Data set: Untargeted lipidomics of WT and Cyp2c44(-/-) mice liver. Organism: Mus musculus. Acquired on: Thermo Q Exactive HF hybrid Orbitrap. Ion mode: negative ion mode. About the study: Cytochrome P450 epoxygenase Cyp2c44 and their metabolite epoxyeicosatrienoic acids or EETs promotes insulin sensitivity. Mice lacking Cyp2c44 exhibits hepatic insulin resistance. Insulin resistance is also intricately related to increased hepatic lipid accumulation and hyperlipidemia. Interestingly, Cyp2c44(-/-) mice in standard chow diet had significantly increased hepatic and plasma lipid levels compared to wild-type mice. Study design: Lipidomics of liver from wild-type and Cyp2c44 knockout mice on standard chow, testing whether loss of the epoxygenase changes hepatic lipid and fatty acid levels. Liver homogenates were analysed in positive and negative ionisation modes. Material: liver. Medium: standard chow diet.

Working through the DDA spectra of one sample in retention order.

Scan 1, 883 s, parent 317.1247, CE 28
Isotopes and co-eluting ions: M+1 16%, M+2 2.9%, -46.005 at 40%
[57.035]=288 C3H5O-,
[59.014]=539 C2H3O2-,
[70.036]=208,
[87.009]=369 C3H3O3-,
[99.045]=700 C5H7O2-,
[143.071]=287 C7H11O3-,
[217.045]=250,
[225.818]=246,
[257.140]=274,
[260.092]=229 C11H16O7-•,
[271.118]=1000 C13H19O6- (loss of CH2O2)
-> Ion formula C14H21O8-; adduct and structure open.

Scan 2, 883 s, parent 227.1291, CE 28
[57.035]=229 C3H5O-,
[59.014]=194 C2H3O2-,
[73.029]=107 C3H5O2-,
[83.050]=202 C5H7O-,
[87.009]=144 C3H3O3-,
[97.066]=190 C6H9O-,
[125.061]=93 C7H9O2-,
[125.097]=107 C8H13O-,
[130.984]=174,
[139.113]=118 C9H15O- (loss of C3H4O3),
[156.012]=89,
[158.979]=185,
[165.128]=229 C11H17O- (loss of CH2O3),
[183.102]=342 C10H15O3- (loss of C2H4O),
[183.139]=487 C11H19O2- (loss of CO2),
[183.176]=91,
[199.134]=525 C11H19O3- (loss of CO),
[209.118]=289 C12H17O3- (loss of H2O),
[216.770]=108,
[216.791]=200,
[227.130]=1000 C12H19O4- precursor
-> Ion formula C12H19O4-; adduct and structure open.

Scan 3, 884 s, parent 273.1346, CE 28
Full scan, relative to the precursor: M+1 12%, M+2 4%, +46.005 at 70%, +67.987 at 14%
[59.014]=526 C2H3O2-,
[60.939]=90,
[73.029]=111 C3H5O2-,
[83.969]=103,
[87.009]=315 C3H3O3-,
[99.045]=217 C5H7O2-,
[113.061]=94 C6H9O2-,
[131.165]=99,
[143.071]=175 C7H11O3-,
[213.077]=141 C10H13O5- (loss of C3H8O),
[229.197]=120,
[252.221]=119,
[273.135]=1000 C13H21O6- precursor
-> Ion formula C13H21O6-; adduct and structure open.

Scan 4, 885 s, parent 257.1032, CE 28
[57.035]=672 C3H5O-,
[59.014]=808 C2H3O2-,
[73.029]=175 C3H5O2-,
[87.009]=847 C3H3O3-,
[97.066]=331 C6H9O-,
[99.045]=495 C5H7O2-,
[111.046]=204 C6H7O2-,
[137.061]=338 C8H9O2-,
[139.077]=248 C8H11O2-,
[153.092]=509 C9H13O2-,
[155.072]=290 C8H11O3-,
[197.082]=423 C10H13O4- (loss of C2H4O2),
[208.263]=153,
[215.027]=365,
[239.164]=397,
[257.104]=1000 C12H17O6- precursor
-> Ion formula C12H17O6-; adduct and structure open.

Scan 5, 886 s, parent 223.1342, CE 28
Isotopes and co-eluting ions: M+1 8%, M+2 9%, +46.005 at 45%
[57.035]=90 C3H5O-,
[88.004]=111,
[100.891]=103,
[139.113]=97 C9H15O- (loss of C4H4O2),
[163.114]=101 C11H15O- (loss of C2H4O2),
[167.108]=99 C10H15O2- (loss of C3H4O),
[179.108]=434 C11H15O2- (loss of C2H4O),
[181.124]=381 C11H17O2- (loss of C2H2O),
[205.124]=229 C13H17O2- (loss of H2O),
[214.231]=193,
[214.254]=207,
[223.134]=1000 C13H19O3- precursor
-> Ion formula C13H19O3-; adduct and structure open.

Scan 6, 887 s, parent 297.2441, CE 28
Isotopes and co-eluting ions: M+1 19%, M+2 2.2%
[57.035]=5 C3H5O-,
[59.014]=16 C2H3O2-,
[87.009]=5 C3H3O3-,
[171.103]=11 C9H15O3-,
[253.217]=6 C16H29O2- (loss of C2H4O),
[253.253]=15 C17H33O- (loss of CO2),
[279.200]=9,
[279.233]=38 C18H31O2- (loss of H2O),
[297.244]=1000 C18H33O3- precursor
-> Ion formula C18H33O3-; adduct and structure open. Likely class: Fatty Acyls.

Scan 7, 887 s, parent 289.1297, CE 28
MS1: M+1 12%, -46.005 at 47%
[57.035]=212 C3H5O-,
[59.014]=178 C2H3O2-,
[59.951]=92,
[87.009]=1000 C3H3O3-,
[97.066]=165 C6H9O-,
[113.061]=215 C6H9O2-,
[123.083]=83,
[127.041]=94 C6H7O3-,
[185.083]=529 C9H13O4-,
[243.123]=105 C12H19O5- (loss of CH2O2)
-> Ion formula C13H21O7-; adduct and structure open.

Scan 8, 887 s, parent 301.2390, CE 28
[59.014]=177 C2H3O2-,
[87.009]=91 C3H3O3-,
[99.045]=53 C5H7O2-,
[113.062]=34,
[128.065]=27,
[203.180]=57 C15H23- (loss of C2H10O4),
[216.270]=53,
[255.204]=31,
[255.233]=1000 C16H31O2- (loss of CH2O2),
[256.236]=41,
[257.228]=291,
[283.208]=43
-> Ion formula C17H33O4-; adduct and structure open.

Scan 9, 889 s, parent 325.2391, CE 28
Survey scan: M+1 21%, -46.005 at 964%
[72.082]=21,
[82.012]=24,
[203.150]=27,
[242.038]=25,
[279.233]=1000 C18H31O2- (loss of CH2O2),
[280.236]=41,
[325.238]=151 C19H33O4- precursor
-> Ion formula C19H33O4-; adduct and structure open.

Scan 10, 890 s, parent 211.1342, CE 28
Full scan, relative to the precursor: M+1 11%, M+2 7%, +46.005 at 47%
[57.035]=63 C3H5O-,
[64.970]=41,
[125.097]=34 C8H13O- (loss of C4H6O2),
[126.948]=33,
[149.097]=44 C10H13O- (loss of C2H6O2),
[155.108]=35 C9H15O2- (loss of C3H4O),
[167.108]=99 C10H15O2- (loss of C2H4O),
[167.144]=110 C11H19O- (loss of CO2),
[172.956]=33,
[183.139]=81 C11H19O2- (loss of CO),
[193.123]=43 C12H17O2- (loss of H2O),
[211.134]=1000 C12H19O3- precursor
-> C12H19O3-; most likely C12H20O3 as [M-H]-. No structure assigned.

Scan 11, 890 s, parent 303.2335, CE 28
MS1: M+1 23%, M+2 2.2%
[59.014]=59 C2H3O2-,
[87.009]=5,
[205.196]=18 C15H25- (loss of C5H6O2),
[215.934]=14,
[231.212]=7 C17H27- (loss of C3H4O2),
[238.871]=5,
[257.105]=5,
[257.139]=6,
[259.216]=8,
[259.244]=86 C19H31- (loss of CO2),
[285.224]=8,
[303.234]=1000 C20H31O2- precursor
-> C20H31O2-; most likely C20H32O2 as [M-H]-. No structure assigned. Likely class: Fatty Acyls.

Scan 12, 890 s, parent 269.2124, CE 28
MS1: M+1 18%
[57.035]=12 C3H5O-,
[59.014]=15 C2H3O2-,
[65.929]=7,
[71.050]=8 C4H7O-,
[83.050]=7 C5H7O-,
[97.066]=12 C6H9O-,
[120.900]=7,
[197.191]=9 C13H25O- (loss of C3H4O2),
[210.174]=7,
[215.114]=14,
[223.137]=8,
[225.223]=47 C15H29O- (loss of CO2),
[251.164]=15,
[251.202]=17 C16H27O2- (loss of H2O),
[269.213]=1000 C16H29O3- precursor
-> C16H29O3-; most likely C16H30O3 as [M-H]-. No structure assigned.
Possible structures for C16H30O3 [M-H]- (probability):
16-oxohexadecanoic acid, O=CCCCCCCCCCCCCCCC(=O)O, p=17%
15-oxo-hexadecanoic acid, CC(=O)CCCCCCCCCCCCCC(=O)O, p=7%
14-oxohexadecanoic acid, CCC(=O)CCCCCCCCCCCCC(=O)O, p=6%
11-Oxohexadecanoic acid, CCCCCC(=O)CCCCCCCCCC(=O)O, p=5%
4-keto palmitic acid, CCCCCCCCCCCCC(=O)CCC(=O)O, p=3%
something else, p=62%

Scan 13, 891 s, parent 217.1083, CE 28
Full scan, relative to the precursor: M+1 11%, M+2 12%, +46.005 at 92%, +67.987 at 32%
[57.035]=192 C3H5O-,
[59.014]=132 C2H3O2-,
[61.988]=101,
[62.923]=93,
[73.029]=313 C3H5O2-,
[83.963]=99,
[87.009]=162 C3H3O3-,
[97.066]=335 C6H9O-,
[125.980]=92,
[132.057]=109,
[136.159]=96,
[159.068]=111,
[171.103]=894 C9H15O3- (loss of CH2O2),
[217.109]=1000 C10H17O5- precursor
-> Ion formula C10H17O5-; adduct and structure open.

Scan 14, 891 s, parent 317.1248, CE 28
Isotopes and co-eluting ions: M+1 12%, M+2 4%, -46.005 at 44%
[59.014]=479 C2H3O2-,
[87.009]=486 C3H3O3-,
[94.041]=182,
[97.067]=264 C6H9O-,
[99.045]=271 C5H7O2-,
[112.986]=236,
[138.121]=214,
[217.060]=417,
[271.119]=1000 C13H19O6- (loss of CH2O2),
[288.873]=266
-> Ion formula C14H21O8-; adduct and structure open.

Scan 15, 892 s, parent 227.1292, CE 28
[57.035]=331 C3H5O-,
[59.014]=216 C2H3O2-,
[73.029]=215 C3H5O2-,
[83.050]=311 C5H7O-,
[87.009]=243 C3H3O3-,
[97.066]=198 C6H9O-,
[112.986]=104,
[127.040]=101 C6H7O3-,
[130.983]=151,
[139.076]=85 C8H11O2- (loss of C4H8O2),
[139.113]=128 C9H15O- (loss of C3H4O3),
[158.978]=118,
[165.092]=147 C10H13O2- (loss of C2H6O2),
[165.128]=241 C11H17O- (loss of CH2O3),
[180.912]=154,
[183.103]=311 C10H15O3- (loss of C2H4O),
[183.140]=477 C11H19O2- (loss of CO2),
[183.175]=198,
[199.135]=768 C11H19O3- (loss of CO),
[209.118]=277 C12H17O3- (loss of H2O),
[209.156]=126,
[227.129]=1000 C12H19O4- precursor
-> Ion formula C12H19O4-; adduct and structure open.

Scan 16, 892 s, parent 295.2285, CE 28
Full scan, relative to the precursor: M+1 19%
[167.092]=10,
[171.103]=34 C9H15O3-,
[195.139]=51 C12H19O2-,
[251.238]=17 C17H31O- (loss of CO2),
[277.218]=115 C18H29O2- (loss of H2O),
[295.229]=1000 C18H31O3- precursor
-> Ion formula C18H31O3-; adduct and structure open.

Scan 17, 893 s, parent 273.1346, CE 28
[57.035]=174 C3H5O-,
[59.014]=424 C2H3O2-,
[87.009]=364 C3H3O3-,
[87.045]=120 C4H7O2-,
[97.066]=160 C6H9O-,
[99.045]=326 C5H7O2-,
[113.061]=122 C6H9O2-,
[213.078]=209 C10H13O5- (loss of C3H8O),
[227.201]=153,
[273.134]=1000 C13H21O6- precursor
-> Ion formula C13H21O6-; adduct and structure open.

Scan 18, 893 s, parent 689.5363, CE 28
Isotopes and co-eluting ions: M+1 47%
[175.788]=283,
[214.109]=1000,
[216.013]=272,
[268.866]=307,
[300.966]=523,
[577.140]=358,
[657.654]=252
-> Not annotated.

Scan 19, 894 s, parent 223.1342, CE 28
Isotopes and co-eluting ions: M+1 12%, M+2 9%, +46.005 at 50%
[57.035]=78 C3H5O-,
[67.911]=71,
[85.030]=88 C4H5O2-,
[91.889]=73,
[129.019]=77,
[139.091]=76,
[163.114]=82 C11H15O- (loss of C2H4O2),
[167.108]=116 C10H15O2- (loss of C3H4O),
[177.129]=112 C12H17O- (loss of CH2O2),
[179.108]=325 C11H15O2- (loss of C2H4O),
[181.124]=331 C11H17O2- (loss of C2H2O),
[185.992]=75,
[205.123]=212 C13H17O2- (loss of H2O),
[214.239]=291,
[223.134]=1000 C13H19O3- precursor
-> Ion formula C13H19O3-; adduct and structure open.

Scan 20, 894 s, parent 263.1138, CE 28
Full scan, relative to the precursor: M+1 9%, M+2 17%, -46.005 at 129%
[144.141]=231,
[152.048]=228 C8H8O3-•,
[217.108]=1000 C10H17O5- (loss of CH2O2)
-> Ion formula C11H19O7-; adduct and structure open.

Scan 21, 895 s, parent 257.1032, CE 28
[51.063]=167,
[57.035]=673 C3H5O-,
[59.014]=674 C2H3O2-,
[83.050]=226 C5H7O-,
[85.925]=149,
[87.009]=1000 C3H3O3-,
[87.045]=181 C4H7O2-,
[97.066]=574 C6H9O-,
[99.046]=488 C5H7O2-,
[127.040]=185 C6H7O3-,
[137.061]=338 C8H9O2-,
[153.093]=574 C9H13O2-,
[155.072]=207 C8H11O3-,
[195.176]=192,
[197.082]=348 C10H13O4- (loss of C2H4O2),
[217.257]=314,
[218.811]=167,
[239.092]=197,
[239.166]=351,
[244.780]=154,
[257.104]=878 C12H17O6- precursor
-> Ion formula C12H17O6-; adduct and structure open.

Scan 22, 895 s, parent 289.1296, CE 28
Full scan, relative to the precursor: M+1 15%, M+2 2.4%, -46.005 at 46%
[57.035]=141 C3H5O-,
[59.014]=87 C2H3O2-,
[68.927]=66,
[87.009]=1000 C3H3O3-,
[97.066]=217 C6H9O-,
[102.872]=73,
[174.954]=95,
[185.082]=452 C9H13O4-,
[289.131]=132 C13H21O7- precursor
-> Ion formula C13H21O7-; adduct and structure open.

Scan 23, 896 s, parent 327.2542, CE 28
[59.014]=240 C2H3O2-,
[99.045]=23,
[102.949]=34,
[107.087]=19,
[121.102]=47 C9H13-,
[133.102]=25,
[135.119]=30,
[146.939]=51,
[149.133]=32,
[175.150]=19,
[177.164]=32,
[190.930]=34,
[191.180]=24,
[216.879]=28,
[229.196]=110 C17H25- (loss of C2H10O4),
[249.186]=21,
[281.249]=1000 C18H33O2- (loss of CH2O2),
[282.251]=53,
[283.244]=837,
[284.246]=55,
[299.259]=26,
[300.958]=20
-> Ion formula C19H35O4-; adduct and structure open.

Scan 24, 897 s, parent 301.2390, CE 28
[57.035]=30,
[59.014]=106 C2H3O2-,
[71.013]=19,
[87.009]=51 C3H3O3-,
[87.045]=23,
[112.928]=19,
[143.962]=18,
[147.834]=19,
[185.082]=21,
[203.181]=33,
[216.267]=49,
[255.203]=16,
[255.233]=1000 C16H31O2- (loss of CH2O2),
[256.236]=37,
[257.227]=197
-> Ion formula C17H33O4-; adduct and structure open.

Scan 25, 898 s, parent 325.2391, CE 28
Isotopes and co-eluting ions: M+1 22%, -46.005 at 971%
[50.914]=15,
[99.994]=17,
[120.866]=16,
[136.908]=18,
[213.157]=17,
[279.233]=1000 C18H31O2- (loss of CH2O2),
[280.237]=48,
[300.946]=16,
[325.238]=72 C19H33O4- precursor
-> Ion formula C19H33O4-; adduct and structure open.

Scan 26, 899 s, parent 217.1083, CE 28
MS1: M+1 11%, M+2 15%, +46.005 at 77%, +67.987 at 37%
[57.035]=223 C3H5O-,
[61.988]=180,
[73.029]=267 C3H5O2-,
[87.009]=237 C3H3O3-,
[94.086]=93,
[97.067]=228 C6H9O-,
[103.004]=178 C3H3O4-,
[125.118]=89,
[171.103]=1000 C9H15O3- (loss of CH2O2),
[215.162]=234,
[217.108]=862 C10H17O5- precursor
-> Ion formula C10H17O5-; adduct and structure open.

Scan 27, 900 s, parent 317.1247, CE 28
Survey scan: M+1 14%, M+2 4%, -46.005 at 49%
[57.035]=299 C3H5O-,
[59.014]=335 C2H3O2-,
[87.009]=191 C3H3O3-,
[95.050]=220 C6H7O-,
[96.988]=152,
[99.045]=296 C5H7O2-,
[99.117]=157,
[112.986]=272,
[113.062]=194 C6H9O2-,
[127.077]=234 C7H11O2-,
[128.929]=241,
[143.071]=242 C7H11O3-,
[165.074]=159,
[217.062]=354,
[271.118]=1000 C13H19O6- (loss of CH2O2),
[300.969]=299,
[317.123]=273 C14H21O8- precursor
-> Ion formula C14H21O8-; adduct and structure open.
